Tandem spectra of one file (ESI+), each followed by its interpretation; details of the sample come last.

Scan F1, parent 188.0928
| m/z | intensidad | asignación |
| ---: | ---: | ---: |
| 41.0381 | 25 | C3H5+ |
| 43.0175 | 77 | C2H3O+ |
| 44.0490 | 22 | C2H6N+ |
| 55.0540 | 100 | C4H7+ |
| 56.0487 | 38 | C3H6N+ |
| 60.0431 | 13 |  |
| 65.0385 | 26 | C5H5+ |
| 67.0429 | 24 |  |
| 68.0491 | 22 | C4H6N+ |
| 70.0649 | 38 | C4H8N+ |
| 82.0646 | 46 | C5H8N+ |
| 83.0492 | 24 | C5H7O+ |
| 84.0442 | 16 | C4H6NO+ |
| 111.0445 | 13 | C6H7O2+ |
ID: Ion formula C8H14NO4+; adduct and structure open. RT = 9.3 min

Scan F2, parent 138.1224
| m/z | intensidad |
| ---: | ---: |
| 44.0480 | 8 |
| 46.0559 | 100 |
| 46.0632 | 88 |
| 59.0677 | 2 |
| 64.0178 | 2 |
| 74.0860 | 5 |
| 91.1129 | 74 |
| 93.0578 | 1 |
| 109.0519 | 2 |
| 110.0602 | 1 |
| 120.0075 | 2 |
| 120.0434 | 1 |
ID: Unassigned. RT = 11.6 min

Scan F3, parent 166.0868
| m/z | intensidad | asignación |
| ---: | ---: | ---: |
| 42.0335 | 3 | C2H4N+ |
| 51.0225 | 8 | C4H3+ |
| 65.0383 | 3 | C5H5+ |
| 77.0384 | 100 | C6H5+ phenyl |
| 79.0540 | 11 | C6H7+ (*c1ccccc1) |
| 80.0489 | 1 |  |
| 91.0539 | 19 | C7H7+ benzyl/tropylium |
| 93.0696 | 4 | C7H9+ (*Cc1ccccc1) |
| 102.0455 | 3 |  |
| 103.0539 | 64 | C8H7+ |
| 118.0647 | 2 | C8H8N+ |
| 119.0734 | 1 |  |
| 120.0801 | 9 | C8H10N+ phenylalanine immonium |
ID: [M+H]+, C9H11NO2, NC(Cc1ccccc1)C(=O)O, Phenylalanine [level 2]. Class: Carboxylic acids and derivatives. RT = 11.0 min

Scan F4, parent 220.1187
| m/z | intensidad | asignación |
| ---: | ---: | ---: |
| 72.0445 | 7 | C3H6NO+ |
| 85.0642 | 5 | C5H9O+ |
| 87.0805 | 4 | C5H11O+ |
| 90.0547 | 100 | C3H8NO2+ |
| 95.0489 | 4 | C6H7O+ |
| 103.0764 | 7 |  |
| 113.0575 | 4 |  |
| 116.0343 | 17 | C4H6NO3+ (*C(=O)NCCC(=O)O) |
| 124.0770 | 3 |  |
| 142.0862 | 7 | C7H12NO2+ |
| 166.0869 | 4 | C9H12NO2+ |
| 184.0965 | 29 | C9H14NO3+ |
| 202.1074 | 61 | C9H16NO4+ |
| 220.1181 | 97 | C9H18NO5+ precursor |
ID: [M+H]+, C9H17NO5, OCC(C)(C)C(O)C(=O)NCCC(=O)O, pantothenic acid [level 2]. Class: Organic oxygen compounds > Organooxygen compounds. RT = 9.5 min

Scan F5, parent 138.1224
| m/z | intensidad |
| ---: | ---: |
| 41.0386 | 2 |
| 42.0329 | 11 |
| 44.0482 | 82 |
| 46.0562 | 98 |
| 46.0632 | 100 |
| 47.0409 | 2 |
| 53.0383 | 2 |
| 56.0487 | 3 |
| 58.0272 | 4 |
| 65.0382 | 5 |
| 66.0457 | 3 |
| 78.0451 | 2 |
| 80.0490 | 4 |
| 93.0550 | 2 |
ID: No annotation. RT = 11.6 min

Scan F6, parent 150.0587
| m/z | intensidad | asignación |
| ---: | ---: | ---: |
| 44.9790 | 1 |  |
| 46.0280 | 2 |  |
| 56.0490 | 100 | C3H6N+ |
| 57.0335 | 1 | C3H5O+ |
| 61.0102 | 88 | C2H5S+ |
| 74.0230 | 13 | C2H4NO2+ |
| 74.0592 | 3 | C3H8NO+ |
| 83.0595 | 1 |  |
| 84.0436 | 3 | C4H6NO+ |
| 85.0276 | 4 | C4H5O2+ |
| 87.0256 | 10 | C4H7S+ |
| 102.0543 | 6 | C4H8NO2+ |
| 104.0518 | 7 | C4H10NS+ |
| 133.0309 | 4 | C5H9O2S+ |
ID: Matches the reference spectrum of Methionine. Formula C5H11NO2S, ion [M+H]+, structure CSCCC(N)C(=O)O. RT = 12.9 min

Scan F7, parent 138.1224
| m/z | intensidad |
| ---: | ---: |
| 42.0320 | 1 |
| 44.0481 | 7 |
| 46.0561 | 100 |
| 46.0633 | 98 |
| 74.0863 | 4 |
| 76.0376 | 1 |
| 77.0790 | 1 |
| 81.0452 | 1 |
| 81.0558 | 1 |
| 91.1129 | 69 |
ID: Unknown. RT = 12.0 min

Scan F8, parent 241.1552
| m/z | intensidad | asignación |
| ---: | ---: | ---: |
| 42.0333 | 5 | C2H4N+ |
| 43.0541 | 1 |  |
| 53.0380 | 1 |  |
| 55.0541 | 2 |  |
| 58.0650 | 100 | C3H8N+ |
| 70.0649 | 14 | C4H8N+ |
| 72.0803 | 3 |  |
| 81.0344 | 2 |  |
| 84.0805 | 34 | C5H10N+ |
| 98.0963 | 4 | C6H12N+ |
| 114.0546 | 2 |  |
| 144.1023 | 1 |  |
| 196.0964 | 2 |  |
| 241.1549 | 2 | C12H21N2O3+ precursor |
ID: Ion formula C12H21N2O3+; adduct and structure open. Likely class: Carboxylic acids and derivatives. RT = 10.5 min.
Possible structures (probability): 0.30 N,N-dimethyl-prolyl-proline, C[N+]1(C)CCCC1C(=O)N1CCCC1C(=O)O as [M]+; 0.03 CN(C)CCC=CC(=O)N1CCCC1C(=O)O as [M+H]+ (in silico); 0.67 none of these

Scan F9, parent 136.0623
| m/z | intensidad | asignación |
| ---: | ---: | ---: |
| 40.0176 | 19 | C2H2N+ |
| 43.0288 | 6 |  |
| 53.0131 | 3 | C2HN2+ |
| 55.0288 | 29 | C2H3N2+ |
| 65.0132 | 100 | C3HN2+ |
| 66.0206 | 2 |  |
| 67.0289 | 39 | C3H3N2+ |
| 77.0127 | 9 | C4HN2+ |
| 82.0397 | 4 | C3H4N3+ |
| 92.0241 | 75 | C4H2N3+ |
| 94.0392 | 6 | C4H4N3+ |
| 109.0503 | 4 | C4H5N4+ |
| 119.0350 | 34 | C5H3N4+ |
ID: Neutral formula C5H5N5 ([M+H]+); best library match Adenine, SMILES Nc1ncnc2[nH]cnc12. Regioisomers cannot be ruled out by MS2. RT = 9.7 min

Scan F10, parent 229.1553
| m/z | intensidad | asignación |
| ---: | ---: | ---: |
| 43.0536 | 3 |  |
| 55.0176 | 4 | C3H3O+ |
| 58.0649 | 17 | C3H8N+ |
| 59.0727 | 4 |  |
| 60.0806 | 6 | C3H10N+ |
| 68.0492 | 5 | C4H6N+ |
| 70.0649 | 100 | C4H8N+ |
| 96.0806 | 14 | C6H10N+ |
| 114.0548 | 4 | C5H8NO2+ |
| 114.0907 | 2 |  |
| 115.0539 | 11 | C9H7+ |
| 142.0857 | 9 | C7H12NO2+ |
| 168.0683 | 3 |  |
| 183.0911 | 7 |  |
ID: Ion formula C11H21N2O3+; adduct and structure open. Likely class: Carboxylic acids and derivatives. RT = 9.5 min.
Possible structures for C11H20N2O3 [M]+ (probability): 0.30 Tmap, CC(C(=O)N1CCCC1C(=O)[O-])[N+](C)(C)C; 0.70 none of these

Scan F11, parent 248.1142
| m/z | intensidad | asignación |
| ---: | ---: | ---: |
| 62.0592 | 13 | C2H8NO+ |
| 74.0597 | 30 | C3H8NO+ |
| 85.0289 | 8 | C4H5O2+ |
| 86.0598 | 17 | C4H8NO+ |
| 87.0443 | 10 | C4H7O2+ |
| 104.0701 | 18 | C4H10NO2+ |
| 116.0703 | 8 | C5H10NO2+ |
| 124.0752 | 8 | C7H10NO+ |
| 152.0703 | 21 | C8H10NO2+ |
| 170.0810 | 38 | C8H12NO3+ |
| 188.0914 | 100 | C8H14NO4+ |
| 212.0914 | 10 | C10H14NO4+ |
| 230.1000 | 12 |  |
| 248.1122 | 16 | C10H18NO6+ precursor |
ID: Ion formula C10H18NO6+; adduct and structure open. RT = 11.5 min

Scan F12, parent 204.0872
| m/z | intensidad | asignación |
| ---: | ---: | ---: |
| 57.0332 | 11 | C3H5O+ |
| 60.0433 | 6 | C2H6NO+ |
| 68.0489 | 12 | C4H6N+ |
| 84.0441 | 100 | C4H6NO+ |
| 94.0649 | 7 | C6H8N+ |
| 97.0281 | 12 | C5H5O2+ |
| 98.0593 | 7 | C5H8NO+ |
| 112.0751 | 13 | C6H10NO+ |
| 114.0549 | 53 | C5H8NO2+ |
| 126.0542 | 7 | C6H8NO2+ |
| 130.0496 | 34 | C5H8NO3+ |
| 140.0705 | 27 | C7H10NO2+ |
| 142.0493 | 16 | C6H8NO3+ |
| 186.0757 | 31 | C8H12NO4+ |
ID: Likely formula C8H13NO5 ([M+H]+, ion C8H14NO5+). Likely class: Carboxylic acids and derivatives. RT = 12.4 min.
Possible structures for C8H13NO5 [M+H]+ (probability): 0.35 1-(2,3-dihydroxypropyl)-5-oxopyrrolidine-2-carboxylic acid, O=C(O)C1CCC(=O)N1CC(O)CO; 0.04 3-hydroxy-2-(4-hydroxy-2-oxopyrrolidin-1-yl)butanoic acid, CC(O)C(C(=O)O)N1CC(O)CC1=O; 0.03 O=C(O)CN1C(=O)CCC1C(O)CO (in silico); 0.58 none of these

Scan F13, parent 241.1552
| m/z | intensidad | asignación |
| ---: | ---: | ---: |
| 42.0334 | 8 | C2H4N+ |
| 43.0542 | 2 |  |
| 53.0370 | 3 |  |
| 58.0647 | 100 | C3H8N+ |
| 70.0646 | 17 | C4H8N+ |
| 72.0820 | 2 |  |
| 81.0437 | 2 |  |
| 83.0723 | 2 |  |
| 84.0805 | 34 | C5H10N+ |
| 86.0591 | 2 |  |
| 98.0964 | 4 |  |
| 114.0540 | 3 |  |
| 196.0969 | 3 |  |
| 241.1563 | 2 | C12H21N2O3+ precursor |
ID: Ion formula C12H21N2O3+; adduct and structure open. Likely class: Carboxylic acids and derivatives. RT = 10.0 min.
Possible structures (probability): 0.30 N,N-dimethyl-prolyl-proline, C[N+]1(C)CCCC1C(=O)N1CCCC1C(=O)O as [M]+; 0.03 CN(C)CCC=CC(=O)N1CCCC1C(=O)O as [M+H]+ (in silico); 0.67 none of these

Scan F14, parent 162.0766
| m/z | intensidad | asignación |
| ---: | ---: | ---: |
| 44.0494 | 2 |  |
| 56.0494 | 15 | C3H6N+ |
| 62.0602 | 1 |  |
| 84.0442 | 100 | C4H6NO+ |
| 85.0286 | 1 | C4H5O2+ |
| 98.0592 | 4 | C5H8NO+ |
| 102.0552 | 10 | C4H8NO2+ (*CCC(N)C(=O)O) |
| 116.0704 | 84 | C5H10NO2+ |
| 126.0547 | 8 |  |
| 127.0381 | 1 | C6H7O3+ |
| 130.0497 | 49 | C5H8NO3+ |
| 144.0654 | 8 | C6H10NO3+ |
| 145.0492 | 13 | C6H9O4+ |
| 162.0766 | 23 | C6H12NO4+ precursor |
ID: Glutamic acid gamma methyl ester, C6H11NO4, [M+H]+, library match (level 2). SMILES COC(=O)CCC(N)C(=O)O. RT = 12.3 min

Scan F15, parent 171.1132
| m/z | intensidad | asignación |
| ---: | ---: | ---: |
| 44.0492 | 2 |  |
| 56.0495 | 3 | C3H6N+ |
| 71.0858 | 2 |  |
| 84.0800 | 7 |  |
| 96.0679 | 3 |  |
| 97.0761 | 3 | C5H9N2+ |
| 108.0427 | 2 |  |
| 108.0802 | 10 |  |
| 111.0891 | 2 |  |
| 125.0721 | 3 |  |
| 125.1072 | 100 | C7H13N2+ |
| 126.0900 | 2 |  |
| 154.0861 | 8 | C8H12NO2+ |
| 171.1126 | 17 | C8H15N2O2+ precursor |
ID: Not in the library, but it fragments like Levetiracetam acid (CCC(C(=O)O)N1CCCC1=O) offset by -0.9840 = +HN -O. Likely C8H14N2O2, observed as [M+H]+. The link is tentative. RT = 10.8 min

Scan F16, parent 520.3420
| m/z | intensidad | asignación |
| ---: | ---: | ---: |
| 60.0805 | 12 | C3H10N+ |
| 67.0539 | 2 |  |
| 69.0692 | 3 |  |
| 81.0696 | 2 |  |
| 86.0962 | 41 | C5H12N+ |
| 95.0845 | 3 |  |
| 104.1067 | 61 | C5H14NO+ |
| 107.0847 | 1 |  |
| 121.1006 | 2 |  |
| 124.9997 | 20 | C2H6O4P+ |
| 133.0996 | 1 |  |
| 166.0631 | 6 | C5H13NO3P+ |
| 184.0732 | 100 | C5H15NO4P+ |
| 337.2734 | 1 |  |
ID: Level 3: LPC 18:2 | C26H50NO7P | [M+H]+. The chain is known only by its carbons and double bonds. RT = 7.2 min

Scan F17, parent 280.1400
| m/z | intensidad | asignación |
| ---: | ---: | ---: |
| 72.0805 | 41 | C4H10N+ |
| 84.0804 | 16 | C5H10N+ |
| 99.0436 | 8 |  |
| 114.0913 | 9 | C6H12NO+ |
| 118.0863 | 19 | C5H12NO2+ |
| 130.0861 | 22 | C6H12NO2+ |
| 150.0910 | 32 | C9H12NO+ |
| 161.0685 | 9 |  |
| 196.0961 | 65 | C10H14NO3+ |
| 198.1114 | 20 | C10H16NO3+ |
| 216.1228 | 100 | C10H18NO4+ |
| 234.1334 | 10 | C10H20NO5+ |
| 244.1180 | 74 | C11H18NO5+ |
| 262.1287 | 52 | C11H20NO6+ |
ID: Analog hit: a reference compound | CC(C)(C)C(N)C(=O)OCC(=O)C(O)C(O)C(O)CO | [M+H]+ | delta -14.0157 | -CH2. So [M+H]+ of C11H21NO7. Most simply one CH2 fewer (demethylated form or lower homolog), position undetermined. The scaffold is a hypothesis. RT = 12.2 min

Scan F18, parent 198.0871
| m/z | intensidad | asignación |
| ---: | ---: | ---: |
| 43.0180 | 4 | C2H3O+ |
| 70.0653 | 6 |  |
| 81.0444 | 23 |  |
| 83.0601 | 4 | C4H7N2+ |
| 95.0601 | 18 | C5H7N2+ |
| 108.0449 | 4 |  |
| 110.0709 | 100 | C5H8N3+ |
| 123.0553 | 42 |  |
| 136.0391 | 17 |  |
| 136.0831 | 2 |  |
| 152.0802 | 7 |  |
| 154.0495 | 18 |  |
| 156.0773 | 15 | C6H10N3O2+ |
| 180.0657 | 2 |  |
ID: Level 3: C8H11N3O3 | [M+H]+ | N-Acetylhistidine or isomer | CC(=O)NC(Cc1cnc[nH]1)C(=O)O. Class: Organic acids and derivatives > Carboxylic acids and derivatives. RT = 11.9 min

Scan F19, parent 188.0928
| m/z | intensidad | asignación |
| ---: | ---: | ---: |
| 43.0171 | 22 | C2H3O+ |
| 55.0174 | 100 | C3H3O+ |
| 55.0542 | 12 | C4H7+ |
| 60.0440 | 15 | C2H6NO+ |
| 70.0650 | 13 | C4H8N+ |
| 83.0484 | 21 | C5H7O+ |
| 84.0445 | 58 | C4H6NO+ |
| 86.0600 | 10 | C4H8NO+ |
| 96.0817 | 12 |  |
| 111.0435 | 51 | C6H7O2+ |
| 114.0545 | 35 | C5H8NO2+ |
| 128.0708 | 17 | C6H10NO2+ |
| 129.0547 | 13 | C6H9O3+ |
| 142.0856 | 20 | C7H12NO2+ |
ID: Ion formula C8H14NO4+; adduct and structure open. RT = 8.7 min

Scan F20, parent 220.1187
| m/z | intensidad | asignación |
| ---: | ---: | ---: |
| 69.0695 | 4 | C5H9+ |
| 72.0440 | 6 | C3H6NO+ |
| 85.0635 | 3 |  |
| 87.0803 | 4 | C5H11O+ |
| 90.0548 | 100 | C3H8NO2+ |
| 98.0230 | 3 | C4H4NO2+ |
| 103.0753 | 11 | C5H11O2+ (*C(O)C(C)(C)CO) |
| 116.0335 | 12 | C4H6NO3+ (*C(=O)NCCC(=O)O) |
| 124.0761 | 5 | C7H10NO+ |
| 142.0862 | 3 | C7H12NO2+ |
| 174.1135 | 4 |  |
| 184.0964 | 34 | C9H14NO3+ |
| 202.1075 | 53 | C9H16NO4+ |
| 220.1178 | 88 | C9H18NO5+ precursor |
ID: C9H17NO5, seen as [M+H]+. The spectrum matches pantothenic acid, CC(C)(CO)C(O)C(=O)NCCC(=O)O (MSI level 2). RT = 9.9 min

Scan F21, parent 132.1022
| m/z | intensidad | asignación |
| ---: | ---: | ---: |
| 41.0379 | 26 | C3H5+ |
| 43.0540 | 4 |  |
| 44.0490 | 60 | C2H6N+ |
| 45.0326 | 6 | C2H5O+ |
| 55.0524 | 3 |  |
| 57.0573 | 12 |  |
| 58.0646 | 9 | C3H8N+ |
| 62.9287 | 10 |  |
| 67.0534 | 1 | C5H7+ |
| 68.0477 | 1 |  |
| 69.0693 | 78 | C5H9+ |
| 73.0640 | 2 | C4H9O+ |
| 86.0584 | 4 |  |
| 86.0961 | 100 | C5H12N+ |
ID: Level 3: C6H13NO2 | [M+H]+ | Isoleucine or isomer | CCC(C)C(N)C(=O)O The spectrum does not separate it from Norleucine (CCCCC(N)C(=O)O). RT = 12.4 min

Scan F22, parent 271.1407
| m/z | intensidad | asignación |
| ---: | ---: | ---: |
| 44.0493 | 15 | C2H6N+ |
| 70.0649 | 39 | C4H8N+ |
| 112.0752 | 11 | C6H10NO+ |
| 114.0659 | 22 | C4H8N3O+ |
| 116.0704 | 27 | C5H10NO2+ |
| 138.1026 | 8 | C7H12N3+ |
| 158.0815 | 13 | C7H12NO3+ |
| 166.0974 | 100 | C8H12N3O+ |
| 168.1134 | 12 | C8H14N3O+ |
| 184.1081 | 10 | C8H14N3O2+ |
| 212.1034 | 7 | C9H14N3O3+ |
| 229.1292 | 49 | C9H17N4O3+ |
| 253.1300 | 6 | C11H17N4O3+ |
| 271.1397 | 32 | C11H19N4O4+ precursor |
ID: Likely formula C11H18N4O4 ([M+H]+, ion C11H19N4O4+). RT = 11.3 min.
Possible structures for C11H18N4O4 [M+H]+ (probability): 0.20 CC(=O)NC(CCCN=C1NC(=O)C(C)N1)C(=O)O (in silico); 0.80 none of these

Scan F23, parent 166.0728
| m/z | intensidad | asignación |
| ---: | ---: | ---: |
| 42.0332 | 100 | C2H4N+ |
| 43.0278 | 10 |  |
| 53.0130 | 30 | C2HN2+ |
| 54.0332 | 6 | C3H4N+ |
| 55.0284 | 28 | C2H3N2+ |
| 67.0284 | 41 | C3H3N2+ |
| 68.0241 | 10 |  |
| 69.0442 | 39 | C3H5N2+ |
| 79.0290 | 29 | C4H3N2+ |
| 94.0395 | 15 | C4H4N3+ |
| 96.0546 | 6 | C4H6N3+ |
| 107.0231 | 12 | C5H3N2O+ |
| 124.0509 | 12 | C5H6N3O+ |
| 149.0458 | 18 | C6H5N4O+ |
ID: Likely formula C6H7N5O ([M+H]+, ion C6H8N5O+). Likely class: Imidazopyrimidines. RT = 10.2 min.
Possible structures for C6H7N5O [M+H]+ (probability): 0.27 7-MeG, Cn1cnc2nc(N)nc(O)c21; 0.22 9-Methylguanine, Cn1cnc2c(O)nc(N)nc21; 0.51 none of these

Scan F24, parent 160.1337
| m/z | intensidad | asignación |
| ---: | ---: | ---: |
| 58.0647 | 4 | C3H8N+ |
| 59.0488 | 1 | C3H7O+ |
| 59.0729 | 4 |  |
| 60.0807 | 14 | C3H10N+ |
| 90.0542 | 1 |  |
| 100.0755 | 25 | C5H10NO+ |
| 160.1333 | 100 | C8H18NO2+ precursor |
ID: Ion formula C8H18NO2+; adduct and structure open. RT = 9.2 min

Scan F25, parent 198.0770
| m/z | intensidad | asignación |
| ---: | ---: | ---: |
| 41.0382 | 8 | C3H5+ |
| 43.0174 | 11 | C2H3O+ |
| 53.0384 | 43 | C4H5+ |
| 55.0183 | 6 | C3H3O+ |
| 65.0385 | 10 | C5H5+ |
| 68.0498 | 11 | C4H6N+ |
| 77.0387 | 6 | C6H5+ |
| 79.0546 | 5 | C6H7+ |
| 80.0492 | 42 | C5H6N+ |
| 81.0336 | 100 | C5H5O+ |
| 96.0445 | 38 | C5H6NO+ |
| 108.0443 | 42 | C6H6NO+ |
| 109.0519 | 30 | C6H7NO+• |
| 136.0388 | 29 | C7H6NO2+ |
ID: Ion formula C9H12NO4+; adduct and structure open. RT = 12.6 min.
Possible structures for C9H11NO4 [M+H]+ (probability): 0.13 alapyridaine, CC(C(=O)[O-])[n+]1cc(O)ccc1CO; 0.04 CC(O)C(C(=O)O)n1ccc(=O)cc1 (in silico); 0.83 none of these

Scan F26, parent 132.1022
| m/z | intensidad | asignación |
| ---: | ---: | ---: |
| 41.0382 | 7 | C3H5+ |
| 43.0537 | 68 | C3H7+ |
| 44.0490 | 100 | C2H6N+ |
| 55.0542 | 8 |  |
| 58.0646 | 4 |  |
| 59.0729 | 5 |  |
| 60.0548 | 2 |  |
| 62.9287 | 3 |  |
| 69.0694 | 4 | C5H9+ |
| 72.0422 | 1 |  |
| 73.0641 | 3 |  |
| 86.0595 | 2 |  |
| 86.0960 | 73 | C5H12N+ |
| 104.0508 | 1 |  |
ID: Level 3: C6H13NO2 | [M+H]+ | Leucine or isomer | CC(C)CC(N)C(=O)O. RT = 11.8 min

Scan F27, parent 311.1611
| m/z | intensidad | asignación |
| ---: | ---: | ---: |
| 41.0383 | 7 | C3H5+ |
| 43.0172 | 9 | C2H3O+ |
| 56.0488 | 9 | C3H6N+ |
| 60.0442 | 3 |  |
| 67.0535 | 22 | C5H7+ |
| 69.0698 | 11 | C5H9+ |
| 74.0237 | 7 | C2H4NO2+ |
| 84.0804 | 100 | C5H10N+ |
| 85.0653 | 7 | C5H9O+ |
| 86.0962 | 7 | C5H12N+ |
| 113.0596 | 5 | C6H9O2+ |
| 125.0473 | 33 | C6H7NO2+• |
| 140.0703 | 29 | C7H10NO2+ |
| 224.1274 | 3 |  |
ID: Likely formula C15H22N2O5 ([M+H]+, ion C15H23N2O5+). Likely class: Carboxylic acids and derivatives. RT = 7.8 min.
Possible structures for C15H22N2O5 [M+H]+ (probability): 0.10 COc1c(C)n(CCCCC(NC(C)=O)C(=O)O)ccc1=O (in silico); 0.03 COc1cn(CCCCC(NC(C)=O)C(=O)O)c(C)cc1=O (in silico); 0.87 none of these

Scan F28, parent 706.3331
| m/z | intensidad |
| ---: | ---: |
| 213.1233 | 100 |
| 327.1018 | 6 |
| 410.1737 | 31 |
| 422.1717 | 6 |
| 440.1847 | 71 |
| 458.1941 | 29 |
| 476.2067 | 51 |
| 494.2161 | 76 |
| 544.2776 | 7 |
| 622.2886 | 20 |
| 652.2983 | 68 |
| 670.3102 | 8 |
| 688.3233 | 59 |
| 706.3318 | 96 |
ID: No confident match or formula. RT = 10.8 min

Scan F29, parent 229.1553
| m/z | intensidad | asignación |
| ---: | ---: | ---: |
| 41.0384 | 2 |  |
| 43.0537 | 2 |  |
| 44.0492 | 3 |  |
| 55.0179 | 5 | C3H3O+ |
| 58.0647 | 17 | C3H8N+ |
| 59.0726 | 4 |  |
| 60.0806 | 6 | C3H10N+ |
| 68.0494 | 5 | C4H6N+ |
| 70.0649 | 100 | C4H8N+ |
| 96.0806 | 12 | C6H10N+ |
| 114.0550 | 5 | C5H8NO2+ |
| 114.0905 | 2 |  |
| 116.0708 | 2 |  |
| 142.0864 | 8 | C7H12NO2+ |
ID: Ion formula C11H21N2O3+; adduct and structure open. Likely class: Carboxylic acids and derivatives. RT = 10.1 min.
Possible structures for C11H20N2O3 [M]+ (probability): 0.30 Tmap, CC(C(=O)N1CCCC1C(=O)[O-])[N+](C)(C)C; 0.70 none of these

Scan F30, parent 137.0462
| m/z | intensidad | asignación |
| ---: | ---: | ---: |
| 40.0175 | 10 | C2H2N+ |
| 53.0127 | 4 | C2HN2+ |
| 55.0287 | 100 | C2H3N2+ |
| 65.0131 | 28 | C3HN2+ |
| 67.0288 | 25 | C3H3N2+ |
| 68.0117 | 2 |  |
| 77.0128 | 2 | C4HN2+ |
| 82.0399 | 13 | C3H4N3+ |
| 92.0242 | 17 | C4H2N3+ |
| 93.0073 | 3 | C4HN2O+ |
| 94.0399 | 8 | C4H4N3+ |
| 110.0347 | 7 | C4H4N3O+ |
| 119.0347 | 11 | C5H3N4+ |
| 120.0177 | 2 |  |
ID: Putatively Hypoxanthine (C5H4N4O, [M+H]+): O=c1[nH]cnc2[nH]cnc12. RT = 11.0 min

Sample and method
Organism: Mus musculus
Instrument: Agilent 6545 series quadrupole
Time: day 14
Strain: C57BL/6
Mouse group: C
Material: feces
Title: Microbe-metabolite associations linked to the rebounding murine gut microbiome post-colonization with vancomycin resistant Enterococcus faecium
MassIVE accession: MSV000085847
